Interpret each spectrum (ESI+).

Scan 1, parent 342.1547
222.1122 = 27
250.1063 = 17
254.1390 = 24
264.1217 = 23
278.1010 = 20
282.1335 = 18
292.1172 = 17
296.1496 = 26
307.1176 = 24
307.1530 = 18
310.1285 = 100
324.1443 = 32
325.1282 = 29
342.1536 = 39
The ion is C16H24NO7+. Eluted at 13.3 min.
Peak formulas, by exact mass: 342.1536 C16H24NO7+ precursor; 325.1282 C16H21O7+ (loss of NH3); 324.1443 C16H22NO6+ (loss of H2O); 310.1285 C15H20NO6+ (loss of CH4O); 307.1176 C16H19O6+ (loss of H2O + NH3); 296.1496 C15H22NO5+ (loss of CH2O2); 282.1335 C14H20NO5+ (loss of C2H4O2); 254.1390 C13H20NO4+ (loss of C3H4O3); 222.1122 C12H16NO3+

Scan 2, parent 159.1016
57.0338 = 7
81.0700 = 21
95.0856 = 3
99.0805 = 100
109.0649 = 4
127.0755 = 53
Ion C8H15O3+, likely [M+H]+ of C8H14O3; structure open. Eluted at 13.3 min.
Peak formulas, by exact mass: 127.0755 C7H11O2+ (loss of CH4O); 109.0649 C7H9O+ (loss of CH6O2); 99.0805 C6H11O+ (loss of C2H4O2); 81.0700 C6H9+ (loss of C2H6O3); 57.0338 C3H5O+

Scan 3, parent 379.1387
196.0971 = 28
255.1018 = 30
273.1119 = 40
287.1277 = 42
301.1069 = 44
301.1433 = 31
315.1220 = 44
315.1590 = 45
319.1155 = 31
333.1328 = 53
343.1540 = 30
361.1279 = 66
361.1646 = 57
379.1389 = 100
The ion is C19H23O8+. Eluted at 13.3 min.
Peak formulas, by exact mass: 379.1389 C19H23O8+ precursor; 361.1279 C19H21O7+ (loss of H2O); 333.1328 C18H21O6+ (loss of CH2O2); 301.1433 C18H21O4+ (loss of CH2O4); 301.1069 C17H17O5+ (loss of C2H6O3); 287.1277 C17H19O4+ (loss of C2H4O4); 273.1119 C16H17O4+; 255.1018 C16H15O3+

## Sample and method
Source given for the study: environmental samples
Study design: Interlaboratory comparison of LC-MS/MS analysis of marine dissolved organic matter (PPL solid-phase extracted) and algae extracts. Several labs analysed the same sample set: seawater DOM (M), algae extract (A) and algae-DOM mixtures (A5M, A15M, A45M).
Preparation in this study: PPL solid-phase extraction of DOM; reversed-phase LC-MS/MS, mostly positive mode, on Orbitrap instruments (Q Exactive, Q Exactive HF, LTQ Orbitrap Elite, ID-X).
Method: laboratory 24
Extract: PPL solid-phase extraction
Material: algae extract 15% in marine DOM
Title: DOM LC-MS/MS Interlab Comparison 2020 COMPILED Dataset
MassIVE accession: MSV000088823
